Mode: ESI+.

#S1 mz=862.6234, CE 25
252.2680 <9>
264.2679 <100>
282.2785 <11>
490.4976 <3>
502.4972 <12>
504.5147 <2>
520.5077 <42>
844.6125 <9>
C46H87NO13, seen as [M+H]+: Hex2Cer 18:1;O2/16:0. Double-bond positions are not determined. Retention 9.2 min.
Annotated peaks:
- 520.5077: C34H66NO2+
- 504.5147: C34H66NO+
- 502.4972: C34H64NO+
- 490.4976: C33H64NO+
- 282.2785: C18H36NO+
- 264.2679: C18H34N+
- 252.2680: C17H34N+

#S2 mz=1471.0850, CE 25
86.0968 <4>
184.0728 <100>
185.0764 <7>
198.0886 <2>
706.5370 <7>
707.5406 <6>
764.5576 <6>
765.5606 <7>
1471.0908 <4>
No confident match or formula. Retention 9.2 min.

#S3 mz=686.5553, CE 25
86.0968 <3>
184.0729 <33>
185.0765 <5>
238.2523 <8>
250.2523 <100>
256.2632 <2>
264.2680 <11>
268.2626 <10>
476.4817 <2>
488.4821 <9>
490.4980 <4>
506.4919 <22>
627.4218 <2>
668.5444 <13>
No confident match or formula. Retention 9.0 min.

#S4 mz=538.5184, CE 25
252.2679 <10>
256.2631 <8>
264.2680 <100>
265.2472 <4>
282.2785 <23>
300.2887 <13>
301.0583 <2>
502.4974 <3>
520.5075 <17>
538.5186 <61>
Cer 18:1;O2/16:0, C34H67NO3, [M+H]+; ceramide by its class-specific fragments. Retention 9.0 min.
Annotated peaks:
- 538.5186: precursor
- 282.2785: C18H36NO+
- 264.2680: C18H34N+
- 256.2631: C16H34NO+
- 252.2679: C17H34N+

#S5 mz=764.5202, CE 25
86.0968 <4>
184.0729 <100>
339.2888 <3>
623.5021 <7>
The ion is C43H75NO8P+. Retention 9.1 min.
Annotated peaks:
- 184.0729: C5H15NO4P+

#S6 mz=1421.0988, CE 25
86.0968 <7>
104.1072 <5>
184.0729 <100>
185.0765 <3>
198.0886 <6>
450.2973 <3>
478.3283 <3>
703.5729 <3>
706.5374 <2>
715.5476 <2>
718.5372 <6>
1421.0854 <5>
Tentative composition C78H156N3O14P2+. Retention 9.2 min.
Annotated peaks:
- 198.0886: C6H17NO4P+
- 184.0729: C5H15NO4P+
- 104.1072: C5H14NO+
- 86.0968: C5H12N+

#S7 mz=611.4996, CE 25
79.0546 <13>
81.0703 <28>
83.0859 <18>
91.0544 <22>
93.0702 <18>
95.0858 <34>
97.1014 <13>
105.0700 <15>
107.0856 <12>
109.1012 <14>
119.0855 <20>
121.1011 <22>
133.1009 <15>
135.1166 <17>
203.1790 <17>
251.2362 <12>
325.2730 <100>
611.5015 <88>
The ion is C40H67O4+. Retention 9.3 min.
Annotated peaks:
- 611.5015: precursor
- 325.2730: C20H37O3+
- 251.2362: C17H31O+
- 203.1790: C15H23+
- 135.1166: C10H15+
- 133.1009: C10H13+
- 121.1011: C9H13+
- 119.0855: C9H11+
- 109.1012: C8H13+
- 107.0856: C8H11+
- 105.0700: C8H9+
- 97.1014: C7H13+
- 95.0858: C7H11+
- 93.0702: C7H9+
- 91.0544: C7H7+
- 83.0859: C6H11+
- 81.0703: C6H9+
- 79.0546: C6H7+

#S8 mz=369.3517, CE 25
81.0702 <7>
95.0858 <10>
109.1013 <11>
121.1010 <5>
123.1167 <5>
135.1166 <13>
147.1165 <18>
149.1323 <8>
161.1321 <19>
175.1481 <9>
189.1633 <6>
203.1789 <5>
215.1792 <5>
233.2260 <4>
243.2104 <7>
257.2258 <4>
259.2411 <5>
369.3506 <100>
The ion is C27H45+. Retention 9.1 min.
Annotated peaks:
- 369.3506: precursor
- 257.2258: C19H29+ loss of C8H16
- 243.2104: C18H27+ loss of C9H18
- 233.2260: C17H29+ loss of C10H16
- 215.1792: C16H23+ loss of C11H22
- 203.1789: C15H23+ loss of C12H22
- 189.1633: C14H21+ loss of C13H24
- 175.1481: C13H19+ loss of C14H26
- 161.1321: C12H17+
- 149.1323: C11H17+
- 147.1165: C11H15+
- 135.1166: C10H15+
- 123.1167: C9H15+
- 121.1010: C9H13+
- 109.1013: C8H13+
- 95.0858: C7H11+
- 81.0702: C6H9+

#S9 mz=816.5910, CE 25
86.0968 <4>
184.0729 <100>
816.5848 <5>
Likely formula C48H82NO7P ([M+H]+, ion C48H83NO7P+). Retention 9.1 min.
Annotated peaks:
- 816.5848: precursor
- 184.0729: C5H15NO4P+
- 86.0968: C5H12N+

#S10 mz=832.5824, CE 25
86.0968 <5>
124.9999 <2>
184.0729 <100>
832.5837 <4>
Likely formula C48H82NO8P ([M+H]+, ion C48H83NO8P+). Retention 9.3 min.
Annotated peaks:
- 832.5837: precursor
- 184.0729: C5H15NO4P+
- 86.0968: C5H12N+

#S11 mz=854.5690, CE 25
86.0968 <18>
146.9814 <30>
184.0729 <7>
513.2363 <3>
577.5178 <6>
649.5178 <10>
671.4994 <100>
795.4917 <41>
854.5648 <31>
Likely formula C48H82NO8P ([M+Na]+, ion C48H82NNaO8P+). Retention 9.2 min.
Annotated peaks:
- 854.5648: precursor
- 795.4917: C45H73NaO8P+ loss of C3H9N
- 146.9814: C2H5NaO4P+
- 86.0968: C5H12N+

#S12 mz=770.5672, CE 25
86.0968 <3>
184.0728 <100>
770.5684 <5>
The ion is C43H81NO8P+. Class: Glycerophospholipids. Retention 9.2 min.
Annotated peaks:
- 770.5684: precursor
- 184.0728: C5H15NO4P+

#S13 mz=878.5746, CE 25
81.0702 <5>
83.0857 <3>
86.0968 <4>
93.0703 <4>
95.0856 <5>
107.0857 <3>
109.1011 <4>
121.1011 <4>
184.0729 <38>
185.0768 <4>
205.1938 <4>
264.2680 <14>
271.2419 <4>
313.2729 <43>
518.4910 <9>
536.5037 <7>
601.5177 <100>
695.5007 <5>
phosphatidylinositol; PI 36:3; C45H81O13P; [M+NH4]+. Only the total of carbons and double bonds is known. Retention 9.0 min.
Annotated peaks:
- 695.5007: C40H72O7P+ loss of C5H13NO6
- 601.5177: C39H69O4+
- 536.5037: C34H66NO3+
- 271.2419: C20H31+
- 264.2680: C18H34N+
- 109.1011: C8H13+
- 95.0856: C7H11+
- 93.0703: C7H9+
- 81.0702: C6H9+

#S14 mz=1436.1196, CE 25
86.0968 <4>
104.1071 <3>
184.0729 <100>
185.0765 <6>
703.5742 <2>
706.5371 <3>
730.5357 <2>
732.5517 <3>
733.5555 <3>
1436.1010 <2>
Unknown. Retention 9.2 min.

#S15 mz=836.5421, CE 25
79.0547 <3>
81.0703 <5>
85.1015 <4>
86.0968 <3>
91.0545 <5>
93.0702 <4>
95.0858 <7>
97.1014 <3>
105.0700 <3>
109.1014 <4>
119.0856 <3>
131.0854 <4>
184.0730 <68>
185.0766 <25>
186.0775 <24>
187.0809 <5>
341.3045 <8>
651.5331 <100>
Level 3: PS 40:6 | C46H78NO10P | [M+H]+. Sum composition; the individual chains are not resolved. Retention 9.2 min.
Annotated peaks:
- 341.3045: C21H41O3+
- 95.0858: C7H11+
- 93.0702: C7H9+
- 91.0545: C7H7+
- 81.0703: C6H9+

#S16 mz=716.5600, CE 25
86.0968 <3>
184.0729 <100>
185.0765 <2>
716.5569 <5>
ether phosphatidylcholine; PC O-32:2; C40H78NO7P; [M+H]+. Only the total of carbons and double bonds is known. Retention 9.0 min.
Annotated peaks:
- 716.5569: precursor
- 184.0729: C5H15NO4P+

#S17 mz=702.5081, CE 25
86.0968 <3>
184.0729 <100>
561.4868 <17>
The ion is C38H73NO8P+. Retention 9.3 min.
Annotated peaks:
- 561.4868: C36H65O4+ loss of C2H8NO4P
- 184.0729: C5H15NO4P+

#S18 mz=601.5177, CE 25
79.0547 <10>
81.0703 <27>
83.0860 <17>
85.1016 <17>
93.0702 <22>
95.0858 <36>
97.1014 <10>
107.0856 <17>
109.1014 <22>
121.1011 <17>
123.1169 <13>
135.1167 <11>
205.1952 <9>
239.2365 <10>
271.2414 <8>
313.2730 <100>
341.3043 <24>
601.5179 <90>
The ion is C39H69O4+. Retention 9.1 min.
Annotated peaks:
- 601.5179: precursor
- 341.3043: C21H41O3+
- 313.2730: C19H37O3+
- 271.2414: C20H31+
- 239.2365: C16H31O+
- 205.1952: C15H25+
- 135.1167: C10H15+
- 123.1169: C9H15+
- 121.1011: C9H13+
- 109.1014: C8H13+
- 107.0856: C8H11+
- 97.1014: C7H13+
- 95.0858: C7H11+
- 93.0702: C7H9+
- 85.1016: C6H13+
- 83.0860: C6H11+
- 81.0703: C6H9+
- 79.0547: C6H7+

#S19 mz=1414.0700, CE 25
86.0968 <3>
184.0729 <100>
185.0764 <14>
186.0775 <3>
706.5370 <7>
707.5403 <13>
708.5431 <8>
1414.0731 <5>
Unknown. Retention 9.2 min.

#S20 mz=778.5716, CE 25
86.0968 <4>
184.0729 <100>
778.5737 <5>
Likely formula C45H80NO7P ([M+H]+, ion C45H81NO7P+). Retention 9.2 min.
Annotated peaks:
- 778.5737: precursor
- 184.0729: C5H15NO4P+

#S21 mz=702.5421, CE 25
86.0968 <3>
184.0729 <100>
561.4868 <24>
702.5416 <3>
The ion is C39H77NO7P+. Class: Glycerophospholipids. Retention 9.2 min.
Annotated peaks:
- 702.5416: precursor
- 561.4868: C36H65O4+ loss of C3H12NO3P
- 184.0729: C5H15NO4P+

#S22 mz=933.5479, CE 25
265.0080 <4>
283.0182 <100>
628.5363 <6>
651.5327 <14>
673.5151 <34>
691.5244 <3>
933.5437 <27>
[M+Na]+ of PI 40:6, C49H83O13P. Retention 9.1 min.
Annotated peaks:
- 933.5437: precursor
- 283.0182: C6H13NaO9P+

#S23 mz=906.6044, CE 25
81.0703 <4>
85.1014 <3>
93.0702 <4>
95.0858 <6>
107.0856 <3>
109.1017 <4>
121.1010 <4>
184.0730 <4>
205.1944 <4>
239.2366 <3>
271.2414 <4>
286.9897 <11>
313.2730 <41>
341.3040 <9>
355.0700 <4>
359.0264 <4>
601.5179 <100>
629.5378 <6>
No confident match or formula. Retention 9.1 min.

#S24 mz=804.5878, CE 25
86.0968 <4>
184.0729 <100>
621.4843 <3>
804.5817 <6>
The ion is C47H83NO7P+. Retention 9.3 min.
Annotated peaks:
- 804.5817: precursor
- 184.0729: C5H15NO4P+
- 86.0968: C5H12N+

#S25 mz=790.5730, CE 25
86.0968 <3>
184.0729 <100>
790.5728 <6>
[M+H]+ of PC O-38:7, C46H80NO7P. Retention 9.2 min.
Annotated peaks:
- 790.5728: precursor
- 184.0729: C5H15NO4P+

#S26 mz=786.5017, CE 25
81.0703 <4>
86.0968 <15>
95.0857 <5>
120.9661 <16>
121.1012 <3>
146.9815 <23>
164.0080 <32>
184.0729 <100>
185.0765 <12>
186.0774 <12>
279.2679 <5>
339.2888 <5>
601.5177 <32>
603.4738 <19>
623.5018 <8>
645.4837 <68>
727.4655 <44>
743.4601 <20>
The ion is C43H74NNaO8P+. Class: Glycerophospholipids. Another ion of the same compound would help confirm this. Retention 9.1 min.
Annotated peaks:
- 339.2888: C21H39O3+
- 279.2679: C19H35O+
- 164.0080: C2H8NNaO4P+
- 146.9815: C2H5NaO4P+
- 95.0857: C7H11+
- 86.0968: C5H12N+

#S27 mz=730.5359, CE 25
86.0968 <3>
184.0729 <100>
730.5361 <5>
The ion is C40H77NO8P+. Class: Glycerophospholipids. Retention 9.0 min.
Annotated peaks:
- 730.5361: precursor
- 184.0729: C5H15NO4P+

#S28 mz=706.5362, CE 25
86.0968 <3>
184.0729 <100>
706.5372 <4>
[M+H]+ of PC 30:0, C38H76NO8P. Retention 9.3 min.
Annotated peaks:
- 706.5372: precursor
- 184.0729: C5H15NO4P+

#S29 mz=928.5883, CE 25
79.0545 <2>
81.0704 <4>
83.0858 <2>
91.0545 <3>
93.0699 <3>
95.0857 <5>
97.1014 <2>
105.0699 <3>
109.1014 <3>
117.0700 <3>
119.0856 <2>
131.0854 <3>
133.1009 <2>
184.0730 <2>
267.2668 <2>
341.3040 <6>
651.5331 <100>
Level 3: PI 40:6 | C49H83O13P | [M+NH4]+. Only the total of carbons and double bonds is known. Retention 9.0 min.
Annotated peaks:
- 651.5331: C36H76O7P+
- 95.0857: C7H11+

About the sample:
Source: Homo sapiens
Instrument: ABI Sciex 6600 TripleTOF
Material: Cultured cells
Genotype: wild type
Strain: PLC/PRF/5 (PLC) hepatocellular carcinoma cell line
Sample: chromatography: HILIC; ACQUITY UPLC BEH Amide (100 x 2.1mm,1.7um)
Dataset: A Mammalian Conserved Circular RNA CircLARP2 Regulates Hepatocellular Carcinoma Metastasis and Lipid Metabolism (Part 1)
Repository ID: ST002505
